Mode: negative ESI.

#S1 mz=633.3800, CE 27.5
109.030 [0.01]
133.030 [0.24] = C8H5O2-
149.025 [0.02] = C8H5O3-
150.033 [0.02]
151.040 [0.05] = C8H7O3-
161.025 [0.09] = C9H5O3-
177.019 [0.38] = C9H5O4-
178.023 [0.01]
589.390 [0.01]
633.380 [1.00] = C39H53O7- precursor
Result: Likely formula C39H54O7 ([M-H]-, ion C39H53O7-). Likely class: Prenol lipids. (p = 0.99).

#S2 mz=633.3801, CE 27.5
117.035 [0.27] = C8H5O-
119.050 [0.07] = C8H7O-
133.030 [0.05] = C8H5O2-
145.030 [1.00] = C9H5O2-
146.033 [0.04]
161.024 [0.12] = C9H5O3-
163.040 [0.04] = C9H7O3-
633.381 [0.96] = C39H53O7- precursor
Result: Likely formula C39H54O7 ([M-H]-, ion C39H53O7-). (p = 0.98).
Structure candidates for C39H54O7 [M-H]-, most likely first: 3-O-trans-p-coumaroyltormentic acid, CC1CCC2(C(=O)O)CCC3(C)C(=CCC4C5(C)CC(O)C(OC(=O)C=Cc6ccc(O)cc6)C(C)(C)C5CCC43C)C2C1(C)O 18%; 3-O-Coumaroylarjunolic acid, CC1(C)CCC2(C(=O)O)CCC3(C)C(=CCC4C5(C)CC(O)C(OC(=O)C=Cc6ccc(O)cc6)C(C)(CO)C5CCC43C)C2C1 4%; CC12C=C3CC(=O)C4C(C)(COC(=O)C=Cc5ccc(O)cc5)C(O)CCC4(C)C3CCC1C1(C)CCC(O)C(C)(CO)C1CC2 3%; other 75%

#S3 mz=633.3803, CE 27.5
133.030 [0.29] = C8H5O2-
134.038 [0.16] = C8H6O2-•
135.045 [0.13] = C8H7O2-
137.025 [0.22] = C7H5O3-
161.025 [0.59] = C9H5O3-
178.027 [0.13] = C9H6O4-•
353.176 [0.14] = C22H25O4-
369.207 [0.59] = C23H29O4-
615.369 [0.14] = C39H51O6- (H2O lost)
633.380 [1.00] = C39H53O7- precursor
Result: Likely formula C39H54O7 ([M-H]-, ion C39H53O7-). (p = 0.99).

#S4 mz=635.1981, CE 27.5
107.014 [0.07]
123.009 [0.11]
125.025 [0.32] = C6H5O3-
139.004 [0.04]
151.004 [0.08]
168.007 [0.05] = C7H4O5-•
169.014 [0.40] = C7H5O5-
483.188 [0.37] = C23H31O11-
484.191 [0.04]
635.198 [1.00] = C30H35O15- precursor
Result: Likely formula C30H36O15 ([M-H]-, ion C30H35O15-). (p = 0.94).
Structure candidates for C30H36O15 [M-H]-, most likely first: CC(C)(O)C1CC=C(COC2OC(COC(=O)c3cc(O)c(O)c(O)c3)C(OC(=O)c3cc(O)c(O)c(O)c3)C(O)C2O)CC1 11%; other 89%

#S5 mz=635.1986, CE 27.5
107.014 [0.08]
123.009 [0.12]
125.025 [0.28] = C6H5O3-
139.004 [0.05]
140.012 [0.04]
151.004 [0.07]
168.006 [0.05] = C7H4O5-•
169.014 [0.37] = C7H5O5-
483.188 [0.36] = C23H31O11-
635.198 [1.00] = C30H35O15- precursor
Result: Likely formula C30H36O15 ([M-H]-, ion C30H35O15-). (p = 0.94).
Structure candidates for C30H36O15 [M-H]-, most likely first: CC(C)(O)C1CC=C(COC2OC(COC(=O)c3cc(O)c(O)c(O)c3)C(OC(=O)c3cc(O)c(O)c(O)c3)C(O)C2O)CC1 11%; other 89%

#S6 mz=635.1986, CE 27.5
107.014 [0.08]
123.009 [0.10]
125.025 [0.34] = C6H5O3-
139.004 [0.04]
140.012 [0.04]
151.004 [0.09]
168.007 [0.05] = C7H4O5-•
169.014 [0.42] = C7H5O5-
483.188 [0.38] = C23H31O11-
635.199 [1.00] = C30H35O15- precursor
Result: Composition C30H35O15-; not identified further. (p = 0.94).

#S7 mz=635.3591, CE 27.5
133.030 [0.25] = C8H5O2-
135.045 [0.04] = C8H7O2-
145.030 [0.04] = C9H5O2-
161.025 [0.67] = C9H5O3-
162.028 [0.03]
209.082 [0.03] = C11H13O4-
591.369 [0.04] = C37H51O6- (CO2 lost)
635.359 [1.00] = C38H51O8- precursor
Result: Likely formula C38H52O8 ([M-H]-, ion C38H51O8-). (p = 0.97).

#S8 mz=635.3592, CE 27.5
133.030 [0.23] = C8H5O2-
134.038 [0.02]
135.045 [0.07] = C8H7O2-
137.024 [0.02]
161.025 [0.72] = C9H5O3-
162.028 [0.03]
635.359 [1.00] = C38H51O8- precursor
Result: Likely formula C38H52O8 ([M-H]-, ion C38H51O8-). (p = 0.97).

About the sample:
Organism listed for the study: Callistemon rigidus
Instrument: Q Exactive
Dataset: Reference metabolome of Callistemon rigidus, several tissues, redundant spectra removed
